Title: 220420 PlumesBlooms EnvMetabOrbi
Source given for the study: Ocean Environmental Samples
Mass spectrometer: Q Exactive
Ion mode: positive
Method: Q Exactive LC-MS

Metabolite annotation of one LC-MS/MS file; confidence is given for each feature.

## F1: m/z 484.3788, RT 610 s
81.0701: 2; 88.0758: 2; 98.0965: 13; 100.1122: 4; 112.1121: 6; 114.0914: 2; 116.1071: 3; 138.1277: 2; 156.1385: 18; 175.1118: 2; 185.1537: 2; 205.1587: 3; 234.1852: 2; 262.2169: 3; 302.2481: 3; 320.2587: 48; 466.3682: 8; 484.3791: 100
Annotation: The ion is C31H50NO3+. Estimated probability 0.99.
Assigned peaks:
- m/z 81.0701 C6H9+
- m/z 98.0965 C6H12N+
- m/z 100.1122 C6H14N+
- m/z 112.1121 C7H14N+
- m/z 116.1071 C6H14NO+
- m/z 138.1277 C9H16N+
- m/z 156.1385 C9H18NO+
- m/z 185.1537 C11H21O2+
- m/z 205.1587 C14H21O+
- m/z 234.1852 C15H24NO+
- m/z 262.2169 C17H28NO+
- m/z 302.2481 C20H32NO+
- m/z 320.2587 C20H34NO2+
- m/z 466.3682 C31H48NO2+ loss of H2O
- m/z 484.3791 C31H50NO3+ precursor

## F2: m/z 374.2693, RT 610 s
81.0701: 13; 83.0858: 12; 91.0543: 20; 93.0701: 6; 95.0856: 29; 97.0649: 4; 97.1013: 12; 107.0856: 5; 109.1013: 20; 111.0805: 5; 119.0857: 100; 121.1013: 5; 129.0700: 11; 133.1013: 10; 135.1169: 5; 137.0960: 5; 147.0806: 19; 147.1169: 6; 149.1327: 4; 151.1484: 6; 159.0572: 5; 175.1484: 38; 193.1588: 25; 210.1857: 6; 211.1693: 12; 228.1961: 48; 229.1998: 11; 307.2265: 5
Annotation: The ion is C23H36NO3+. Estimated probability 0.99.
Assigned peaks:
- m/z 81.0701 C6H9+
- m/z 83.0858 C6H11+
- m/z 91.0543 C7H7+
- m/z 93.0701 C7H9+
- m/z 95.0856 C7H11+
- m/z 97.0649 C6H9O+
- m/z 97.1013 C7H13+
- m/z 107.0856 C8H11+
- m/z 109.1013 C8H13+
- m/z 111.0805 C7H11O+
- m/z 119.0857 C9H11+
- m/z 121.1013 C9H13+
- m/z 129.0700 C10H9+
- m/z 135.1169 C10H15+
- m/z 137.0960 C9H13O+
- m/z 147.0806 C10H11O+
- m/z 147.1169 C11H15+
- m/z 149.1327 C11H17+
- m/z 151.1484 C11H19+
- m/z 175.1484 C13H19+
- m/z 193.1588 C13H21O+
- m/z 210.1857 C13H24NO+
- m/z 211.1693 C13H23O2+
- m/z 228.1961 C13H26NO2+
- m/z 307.2265 C19H31O3+ loss of C4H5N

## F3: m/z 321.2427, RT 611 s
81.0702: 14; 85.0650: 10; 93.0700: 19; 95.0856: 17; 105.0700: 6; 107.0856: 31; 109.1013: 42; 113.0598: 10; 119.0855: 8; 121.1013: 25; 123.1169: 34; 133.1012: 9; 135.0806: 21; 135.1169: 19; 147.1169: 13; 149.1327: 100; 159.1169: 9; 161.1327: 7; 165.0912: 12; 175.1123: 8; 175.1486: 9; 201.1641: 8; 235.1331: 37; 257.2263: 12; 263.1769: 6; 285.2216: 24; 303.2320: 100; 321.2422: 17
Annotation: Likely formula C20H32O3 ([M+H]+, ion C20H33O3+). Likely class: Prenol lipids. Estimated probability 0.82.
Assigned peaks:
- m/z 81.0702 C6H9+
- m/z 85.0650 C5H9O+
- m/z 93.0700 C7H9+
- m/z 95.0856 C7H11+
- m/z 105.0700 C8H9+
- m/z 107.0856 C8H11+
- m/z 109.1013 C8H13+
- m/z 113.0598 C6H9O2+
- m/z 119.0855 C9H11+
- m/z 121.1013 C9H13+
- m/z 123.1169 C9H15+
- m/z 135.0806 C9H11O+
- m/z 135.1169 C10H15+
- m/z 147.1169 C11H15+
- m/z 149.1327 C11H17+
- m/z 159.1169 C12H15+
- m/z 161.1327 C12H17+
- m/z 165.0912 C10H13O2+
- m/z 175.1123 C12H15O+
- m/z 175.1486 C13H19+
- m/z 201.1641 C15H21+
- m/z 235.1331 C14H19O3+ loss of C6H14
- m/z 257.2263 C19H29+ loss of CH2O2 + H2O
- m/z 285.2216 C20H29O+ loss of 2 H2O
- m/z 303.2320 C20H31O2+ loss of H2O
- m/z 321.2422 C20H33O3+ precursor

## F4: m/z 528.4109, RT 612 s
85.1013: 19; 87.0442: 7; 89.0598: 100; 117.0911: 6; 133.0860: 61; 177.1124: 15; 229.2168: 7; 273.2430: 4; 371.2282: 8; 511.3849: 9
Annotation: Likely formula C26H54O9 ([M+NH4]+, ion C26H58NO9+). Likely class: Organooxygen compounds. Estimated probability 1.00.
Possible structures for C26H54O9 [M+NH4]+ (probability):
- CCCCCCCCCCOCCOCCOCCOCCOCCOCCOCCOCCO (46%)
- CC(C)CCCCCCCOCCOCCOCCOCCOCCOCCOCCOCCO (5%)
- none of these (49%)
Assigned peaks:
- m/z 85.1013 C6H13+
- m/z 87.0442 C4H7O2+
- m/z 89.0598 C4H9O2+
- m/z 117.0911 C6H13O2+
- m/z 177.1124 C8H17O4+
- m/z 229.2168 C14H29O2+
- m/z 273.2430 C16H33O3+
- m/z 371.2282 C16H35O9+
- m/z 511.3849 C26H55O9+ loss of NH3

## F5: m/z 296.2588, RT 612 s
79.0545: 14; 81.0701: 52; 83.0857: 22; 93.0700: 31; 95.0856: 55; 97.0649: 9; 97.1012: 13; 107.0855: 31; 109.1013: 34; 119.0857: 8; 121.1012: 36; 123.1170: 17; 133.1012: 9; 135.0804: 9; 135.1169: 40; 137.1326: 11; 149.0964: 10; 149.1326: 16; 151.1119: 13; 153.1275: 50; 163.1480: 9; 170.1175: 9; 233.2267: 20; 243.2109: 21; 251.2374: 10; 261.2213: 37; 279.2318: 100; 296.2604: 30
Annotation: The ion is C18H34NO2+. Estimated probability 1.00.
Assigned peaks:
- m/z 79.0545 C6H7+
- m/z 81.0701 C6H9+
- m/z 83.0857 C6H11+
- m/z 93.0700 C7H9+
- m/z 95.0856 C7H11+
- m/z 97.0649 C6H9O+
- m/z 97.1012 C7H13+
- m/z 107.0855 C8H11+
- m/z 109.1013 C8H13+
- m/z 119.0857 C9H11+
- m/z 121.1012 C9H13+
- m/z 123.1170 C9H15+
- m/z 135.0804 C9H11O+
- m/z 135.1169 C10H15+
- m/z 137.1326 C10H17+
- m/z 149.0964 C10H13O+
- m/z 149.1326 C11H17+
- m/z 151.1119 C10H15O+
- m/z 153.1275 C10H17O+
- m/z 163.1480 C12H19+
- m/z 170.1175 C9H16NO2+
- m/z 233.2267 C17H29+ loss of CH5NO2
- m/z 243.2109 C18H27+ loss of 2 H2O + NH3
- m/z 251.2374 C17H31O+ loss of CH3NO
- m/z 261.2213 C18H29O+ loss of H2O + NH3
- m/z 279.2318 C18H31O2+ loss of NH3
- m/z 296.2604 C18H34NO2+ precursor

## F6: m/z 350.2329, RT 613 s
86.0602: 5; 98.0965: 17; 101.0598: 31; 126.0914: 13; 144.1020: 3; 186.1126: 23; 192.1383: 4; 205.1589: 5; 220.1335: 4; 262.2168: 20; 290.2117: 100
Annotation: The ion is C20H32NO4+. Likely class: Benzene and substituted derivatives. Estimated probability 0.99.
Assigned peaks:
- m/z 86.0602 C4H8NO+
- m/z 98.0965 C6H12N+
- m/z 101.0598 C5H9O2+
- m/z 126.0914 C7H12NO+
- m/z 186.1126 C9H16NO3+
- m/z 205.1589 C14H21O+
- m/z 262.2168 C17H28NO+ loss of C3H4O3
- m/z 290.2117 C18H28NO2+ loss of C2H4O2

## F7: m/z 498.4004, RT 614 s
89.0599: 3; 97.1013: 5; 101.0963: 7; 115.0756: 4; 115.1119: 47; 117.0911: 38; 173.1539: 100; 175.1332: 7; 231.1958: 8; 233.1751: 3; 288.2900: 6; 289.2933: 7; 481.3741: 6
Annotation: Likely formula C25H52O8 ([M+NH4]+, ion C25H56NO8+). Estimated probability 0.97.
Possible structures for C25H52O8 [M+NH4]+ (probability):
- CCCCOCC(C)OCC(C)OCC(C)OCC(C)OCC(C)OCC(C)OCC(C)O (30%)
- CC(C)COC(C)COC(C)COC(C)COC(C)COC(C)COC(C)COC(C)CO (8%)
- CCC(C)OCC(C)OCC(C)OCC(C)OCC(C)OCC(C)OCC(C)OCC(C)O (6%)
- CCCCOC(C)COC(C)COC(C)COC(C)COC(C)COC(C)COC(C)CO (6%)
- none of these (50%)
Assigned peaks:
- m/z 97.1013 C7H13+
- m/z 101.0963 C6H13O+
- m/z 115.1119 C7H15O+
- m/z 117.0911 C6H13O2+
- m/z 173.1539 C10H21O2+
- m/z 175.1332 C9H19O3+
- m/z 231.1958 C13H27O3+
- m/z 288.2900 C17H38NO2+
- m/z 481.3741 C25H53O8+ loss of NH3

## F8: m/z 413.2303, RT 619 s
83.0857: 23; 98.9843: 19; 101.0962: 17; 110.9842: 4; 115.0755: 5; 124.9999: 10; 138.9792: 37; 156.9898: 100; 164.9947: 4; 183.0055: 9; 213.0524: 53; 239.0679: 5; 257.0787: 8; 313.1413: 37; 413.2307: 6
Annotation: Likely formula C18H37O8P ([M+H]+, ion C18H38O8P+). Estimated probability 0.95.
Possible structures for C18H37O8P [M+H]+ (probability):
- CCCCOCCOP(=O)(OCCOCCCC)OCC(=O)OCCCC (in silico) (17%)
- none of these (83%)
Assigned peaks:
- m/z 83.0857 C6H11+
- m/z 98.9843 H4O4P+
- m/z 101.0962 C6H13O+
- m/z 115.0755 C6H11O2+
- m/z 124.9999 C2H6O4P+
- m/z 138.9792 C2H4O5P+
- m/z 156.9898 C2H6O6P+
- m/z 183.0055 C4H8O6P+
- m/z 213.0524 C6H14O6P+
- m/z 239.0679 C8H16O6P+
- m/z 257.0787 C8H18O7P+
- m/z 313.1413 C12H26O7P+
- m/z 413.2307 C18H38O8P+ precursor

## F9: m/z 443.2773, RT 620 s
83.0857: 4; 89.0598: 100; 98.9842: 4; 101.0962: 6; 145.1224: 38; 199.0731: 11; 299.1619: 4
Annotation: Likely formula C20H43O8P ([M+H]+, ion C20H44O8P+). Likely class: Organic phosphoric acids and derivatives. Estimated probability 0.97.
Possible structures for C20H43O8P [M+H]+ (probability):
- CCCCOCCOCCOP(=O)(OCCOCCCC)OCCOCCCC (in silico) (9%)
- CCCCOCCOCCOP(=O)(OCCCC)OCCOCCOCCCC (in silico) (8%)
- none of these (83%)
Assigned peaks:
- m/z 89.0598 C4H9O2+
- m/z 101.0962 C6H13O+
- m/z 145.1224 C8H17O2+
- m/z 199.0731 C6H16O5P+

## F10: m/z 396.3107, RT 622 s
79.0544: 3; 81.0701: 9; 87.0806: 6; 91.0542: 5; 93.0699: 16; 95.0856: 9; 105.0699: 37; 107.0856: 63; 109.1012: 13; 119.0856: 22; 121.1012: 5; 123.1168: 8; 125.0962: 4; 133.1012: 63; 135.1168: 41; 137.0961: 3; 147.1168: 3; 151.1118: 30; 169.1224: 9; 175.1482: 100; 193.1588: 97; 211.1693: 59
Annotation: The ion is C23H42NO4+. Estimated probability 1.00.
Assigned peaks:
- m/z 81.0701 C6H9+
- m/z 87.0806 C5H11O+
- m/z 91.0542 C7H7+
- m/z 93.0699 C7H9+
- m/z 95.0856 C7H11+
- m/z 105.0699 C8H9+
- m/z 107.0856 C8H11+
- m/z 109.1012 C8H13+
- m/z 119.0856 C9H11+
- m/z 121.1012 C9H13+
- m/z 123.1168 C9H15+
- m/z 125.0962 C8H13O+
- m/z 135.1168 C10H15+
- m/z 151.1118 C10H15O+
- m/z 169.1224 C10H17O2+
- m/z 175.1482 C13H19+
- m/z 193.1588 C13H21O+
- m/z 211.1693 C13H23O2+

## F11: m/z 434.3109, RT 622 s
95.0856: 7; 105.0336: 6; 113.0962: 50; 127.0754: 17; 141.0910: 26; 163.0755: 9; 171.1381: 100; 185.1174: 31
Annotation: Likely formula C22H40O7 ([M+NH4]+, ion C22H44NO7+). Estimated probability 0.98.
Assigned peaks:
- m/z 95.0856 C7H11+
- m/z 105.0336 C7H5O+
- m/z 113.0962 C7H13O+
- m/z 127.0754 C7H11O2+
- m/z 141.0910 C8H13O2+
- m/z 163.0755 C10H11O2+
- m/z 171.1381 C10H19O2+
- m/z 185.1174 C10H17O3+

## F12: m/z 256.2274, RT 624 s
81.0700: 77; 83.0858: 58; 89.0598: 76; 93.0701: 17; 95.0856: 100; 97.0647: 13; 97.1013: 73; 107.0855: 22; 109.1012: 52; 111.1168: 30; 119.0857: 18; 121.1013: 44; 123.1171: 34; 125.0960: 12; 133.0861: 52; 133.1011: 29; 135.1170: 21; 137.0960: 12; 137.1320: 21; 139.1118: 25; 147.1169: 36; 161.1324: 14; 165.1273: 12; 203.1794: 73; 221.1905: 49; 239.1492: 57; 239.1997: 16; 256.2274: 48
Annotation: The ion is C15H30NO2+. Estimated probability 0.99.
Assigned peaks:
- m/z 81.0700 C6H9+
- m/z 83.0858 C6H11+
- m/z 93.0701 C7H9+
- m/z 95.0856 C7H11+
- m/z 97.0647 C6H9O+
- m/z 97.1013 C7H13+
- m/z 107.0855 C8H11+
- m/z 109.1012 C8H13+
- m/z 111.1168 C8H15+
- m/z 119.0857 C9H11+
- m/z 121.1013 C9H13+
- m/z 123.1171 C9H15+
- m/z 125.0960 C8H13O+
- m/z 135.1170 C10H15+
- m/z 137.0960 C9H13O+
- m/z 137.1320 C10H17+
- m/z 139.1118 C9H15O+
- m/z 161.1324 C12H17+ loss of C3H13NO2
- m/z 203.1794 C15H23+ loss of 2 H2O + NH3
- m/z 221.1905 C15H25O+ loss of H2O + NH3
- m/z 256.2274 C15H30NO2+ precursor

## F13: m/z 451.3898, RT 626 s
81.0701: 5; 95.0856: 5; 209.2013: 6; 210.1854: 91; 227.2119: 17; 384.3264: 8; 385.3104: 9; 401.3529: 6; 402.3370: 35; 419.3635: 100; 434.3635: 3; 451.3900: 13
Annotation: The ion is C27H51N2O3+. Estimated probability 0.97.
Assigned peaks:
- m/z 81.0701 C6H9+
- m/z 95.0856 C7H11+
- m/z 209.2013 C13H25N2+
- m/z 210.1854 C13H24NO+
- m/z 227.2119 C13H27N2O+
- m/z 384.3264 C26H42NO+ loss of CH9NO2
- m/z 401.3529 C26H45N2O+ loss of CH6O2
- m/z 402.3370 C26H44NO2+ loss of CH7NO
- m/z 419.3635 C26H47N2O2+ loss of CH4O
- m/z 451.3900 C27H51N2O3+ precursor

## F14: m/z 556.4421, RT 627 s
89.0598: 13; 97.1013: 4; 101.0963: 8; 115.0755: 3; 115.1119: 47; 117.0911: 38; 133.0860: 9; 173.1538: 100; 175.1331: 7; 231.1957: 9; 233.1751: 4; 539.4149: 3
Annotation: Likely formula C28H58O9 ([M+NH4]+, ion C28H62NO9+). Estimated probability 0.98.
Possible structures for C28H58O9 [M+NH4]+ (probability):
- CCCCOCC(C)OCC(C)OCC(C)OCC(C)OCC(C)OCC(C)OCC(C)OCC(C)O (26%)
- CCCCOC(C)COC(C)COC(C)COC(C)COC(C)COC(C)COC(C)COC(C)CO (6%)
- none of these (68%)
Assigned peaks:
- m/z 89.0598 C4H9O2+
- m/z 101.0963 C6H13O+
- m/z 115.1119 C7H15O+
- m/z 117.0911 C6H13O2+
- m/z 173.1538 C10H21O2+
- m/z 175.1331 C9H19O3+
- m/z 231.1957 C13H27O3+

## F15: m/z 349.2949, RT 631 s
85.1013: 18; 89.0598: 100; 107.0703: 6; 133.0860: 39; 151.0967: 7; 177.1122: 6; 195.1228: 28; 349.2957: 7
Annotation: The ion is C19H41O5+. Likely class: Organooxygen compounds. Estimated probability 1.00.
Assigned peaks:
- m/z 85.1013 C6H13+
- m/z 107.0703 C4H11O3+
- m/z 151.0967 C6H15O4+
- m/z 195.1228 C8H19O5+
- m/z 349.2957 C19H41O5+ precursor

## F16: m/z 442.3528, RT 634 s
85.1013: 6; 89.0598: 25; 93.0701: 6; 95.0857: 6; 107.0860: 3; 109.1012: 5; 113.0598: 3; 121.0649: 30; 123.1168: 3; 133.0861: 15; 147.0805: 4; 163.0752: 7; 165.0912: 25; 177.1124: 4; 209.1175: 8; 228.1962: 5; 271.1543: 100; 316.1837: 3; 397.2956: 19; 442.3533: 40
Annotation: The ion is C25H48NO5+. Estimated probability 0.99.
Assigned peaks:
- m/z 85.1013 C6H13+
- m/z 93.0701 C7H9+
- m/z 95.0857 C7H11+
- m/z 109.1012 C8H13+
- m/z 121.0649 C8H9O+
- m/z 163.0752 C10H11O2+
- m/z 165.0912 C10H13O2+
- m/z 209.1175 C12H17O3+
- m/z 228.1962 C13H26NO2+
- m/z 271.1543 C14H23O5+
- m/z 397.2956 C23H41O5+ loss of C2H7N
- m/z 442.3533 C25H48NO5+ precursor

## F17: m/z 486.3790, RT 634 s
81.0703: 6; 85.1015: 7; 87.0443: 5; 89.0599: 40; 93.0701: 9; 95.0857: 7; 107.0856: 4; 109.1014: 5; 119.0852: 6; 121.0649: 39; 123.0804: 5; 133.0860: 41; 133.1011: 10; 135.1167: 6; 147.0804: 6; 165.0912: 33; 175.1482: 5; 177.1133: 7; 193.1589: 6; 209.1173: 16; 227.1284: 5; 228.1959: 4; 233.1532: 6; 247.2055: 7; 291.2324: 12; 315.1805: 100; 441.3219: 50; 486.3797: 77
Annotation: Likely formula C27H48O6 ([M+NH4]+, ion C27H52NO6+). Estimated probability 0.93.
Assigned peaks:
- m/z 81.0703 C6H9+
- m/z 85.1015 C6H13+
- m/z 87.0443 C4H7O2+
- m/z 93.0701 C7H9+
- m/z 95.0857 C7H11+
- m/z 107.0856 C8H11+
- m/z 109.1014 C8H13+
- m/z 119.0852 C9H11+
- m/z 121.0649 C8H9O+
- m/z 123.0804 C8H11O+
- m/z 135.1167 C10H15+
- m/z 147.0804 C10H11O+
- m/z 165.0912 C10H13O2+
- m/z 175.1482 C13H19+
- m/z 193.1589 C13H21O+
- m/z 209.1173 C12H17O3+
- m/z 227.1284 C12H19O4+
- m/z 233.1532 C15H21O2+
- m/z 247.2055 C17H27O+
- m/z 315.1805 C16H27O6+
- m/z 441.3219 C25H45O6+ loss of C2H7N
- m/z 486.3797 C27H52NO6+ precursor

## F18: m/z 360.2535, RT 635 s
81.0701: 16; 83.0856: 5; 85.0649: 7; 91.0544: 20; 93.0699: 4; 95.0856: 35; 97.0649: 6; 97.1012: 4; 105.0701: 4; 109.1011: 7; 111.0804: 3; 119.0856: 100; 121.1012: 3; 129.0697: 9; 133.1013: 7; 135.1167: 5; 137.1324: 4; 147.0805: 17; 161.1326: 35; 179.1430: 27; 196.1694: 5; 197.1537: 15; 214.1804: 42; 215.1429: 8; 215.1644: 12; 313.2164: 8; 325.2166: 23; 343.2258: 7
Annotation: Tentative composition C22H34NO3+. Another ion of the same compound would help confirm this. Estimated probability 0.82.
Assigned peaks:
- m/z 81.0701 C6H9+
- m/z 83.0856 C6H11+
- m/z 85.0649 C5H9O+
- m/z 91.0544 C7H7+
- m/z 95.0856 C7H11+
- m/z 97.0649 C6H9O+
- m/z 97.1012 C7H13+
- m/z 105.0701 C8H9+
- m/z 109.1011 C8H13+
- m/z 119.0856 C9H11+
- m/z 129.0697 C10H9+
- m/z 135.1167 C10H15+
- m/z 147.0805 C10H11O+
- m/z 161.1326 C12H17+
- m/z 179.1430 C12H19O+
- m/z 196.1694 C12H22NO+
- m/z 197.1537 C12H21O2+
- m/z 214.1804 C12H24NO2+
- m/z 215.1429 C15H19O+
- m/z 215.1644 C12H23O3+
- m/z 313.2164 C21H29O2+ loss of CH5NO
- m/z 325.2166 C22H29O2+ loss of H2O + NH3

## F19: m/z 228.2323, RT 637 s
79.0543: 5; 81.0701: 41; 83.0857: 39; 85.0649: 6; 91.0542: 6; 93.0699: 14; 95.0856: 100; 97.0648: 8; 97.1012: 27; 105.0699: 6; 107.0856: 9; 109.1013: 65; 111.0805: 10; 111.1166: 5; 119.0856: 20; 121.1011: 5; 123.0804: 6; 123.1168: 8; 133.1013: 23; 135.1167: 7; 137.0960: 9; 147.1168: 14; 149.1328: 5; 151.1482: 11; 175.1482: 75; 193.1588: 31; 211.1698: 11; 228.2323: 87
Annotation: The ion is C14H30NO+. Estimated probability 0.97.
Assigned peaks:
- m/z 79.0543 C6H7+
- m/z 81.0701 C6H9+
- m/z 83.0857 C6H11+
- m/z 85.0649 C5H9O+
- m/z 93.0699 C7H9+
- m/z 95.0856 C7H11+
- m/z 97.0648 C6H9O+
- m/z 97.1012 C7H13+
- m/z 107.0856 C8H11+
- m/z 109.1013 C8H13+
- m/z 111.0805 C7H11O+
- m/z 111.1166 C8H15+
- m/z 121.1011 C9H13+
- m/z 123.1168 C9H15+
- m/z 151.1482 C11H19+ loss of C3H11NO
- m/z 228.2323 C14H30NO+ precursor

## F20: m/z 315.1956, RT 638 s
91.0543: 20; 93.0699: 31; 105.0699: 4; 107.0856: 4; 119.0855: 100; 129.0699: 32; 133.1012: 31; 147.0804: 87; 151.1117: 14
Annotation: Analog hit: Allethrin | C=CCC1=C(C)C(OC(=O)C2C(C=C(C)C)C2(C)C)CC1=O | [M+H]+ | delta +12.0000 | +C. That gives C20H26O3 ([M+H]+). The scaffold is a hypothesis.
Assigned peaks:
- m/z 91.0543 C7H7+
- m/z 93.0699 C7H9+
- m/z 105.0699 C8H9+
- m/z 107.0856 C8H11+
- m/z 119.0855 C9H11+
- m/z 129.0699 C10H9+
- m/z 147.0804 C10H11O+
- m/z 151.1117 C10H15O+

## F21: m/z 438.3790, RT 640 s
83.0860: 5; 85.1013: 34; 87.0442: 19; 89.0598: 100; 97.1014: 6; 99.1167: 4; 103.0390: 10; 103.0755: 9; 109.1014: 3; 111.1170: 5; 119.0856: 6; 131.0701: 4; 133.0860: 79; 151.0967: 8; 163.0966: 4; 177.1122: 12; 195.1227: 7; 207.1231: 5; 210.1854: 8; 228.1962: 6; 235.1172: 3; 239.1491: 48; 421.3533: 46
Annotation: Likely formula C23H48O6 ([M+NH4]+, ion C23H52NO6+). Likely class: Organooxygen compounds. Estimated probability 0.96.
Possible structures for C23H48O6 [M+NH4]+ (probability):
- 2-[2-[2-[2-(2-tridecoxyethoxy)ethoxy]ethoxy]ethoxy]ethanol, CCCCCCCCCCCCCOCCOCCOCCOCCOCCO (30%)
- none of these (70%)
Assigned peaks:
- m/z 83.0860 C6H11+
- m/z 85.1013 C6H13+
- m/z 87.0442 C4H7O2+
- m/z 97.1014 C7H13+
- m/z 103.0390 C4H7O3+
- m/z 103.0755 C5H11O2+
- m/z 111.1170 C8H15+
- m/z 119.0856 C9H11+
- m/z 131.0701 C6H11O3+
- m/z 151.0967 C6H15O4+
- m/z 195.1227 C8H19O5+
- m/z 207.1231 C9H19O5+
- m/z 210.1854 C13H24NO+
- m/z 228.1962 C13H26NO2+
- m/z 239.1491 C10H23O6+
- m/z 421.3533 C23H49O6+ loss of NH3

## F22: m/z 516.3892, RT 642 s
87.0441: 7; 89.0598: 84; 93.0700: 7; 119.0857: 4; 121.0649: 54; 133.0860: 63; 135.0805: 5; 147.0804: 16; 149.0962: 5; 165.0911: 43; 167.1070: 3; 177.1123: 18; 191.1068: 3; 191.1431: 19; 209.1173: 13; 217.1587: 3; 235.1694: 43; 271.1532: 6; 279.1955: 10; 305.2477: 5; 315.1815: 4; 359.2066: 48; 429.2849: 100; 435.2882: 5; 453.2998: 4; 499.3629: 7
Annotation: Likely formula C28H50O7 ([M+NH4]+, ion C28H54NO7+). Likely class: Benzene and substituted derivatives. Estimated probability 1.00.
Possible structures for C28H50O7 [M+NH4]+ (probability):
- CCC(C)(C)c1ccc(OCCOCCOCCOCCOCCOCCO)c(C(C)(C)CC)c1 (in silico) (21%)
- none of these (79%)
Assigned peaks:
- m/z 87.0441 C4H7O2+
- m/z 93.0700 C7H9+
- m/z 121.0649 C8H9O+
- m/z 135.0805 C9H11O+
- m/z 147.0804 C10H11O+
- m/z 149.0962 C10H13O+
- m/z 165.0911 C10H13O2+
- m/z 191.1431 C13H19O+
- m/z 209.1173 C12H17O3+
- m/z 235.1694 C15H23O2+
- m/z 279.1955 C17H27O3+
- m/z 359.2066 C18H31O7+
- m/z 429.2849 C23H41O7+ loss of C5H13N
- m/z 499.3629 C28H51O7+ loss of NH3
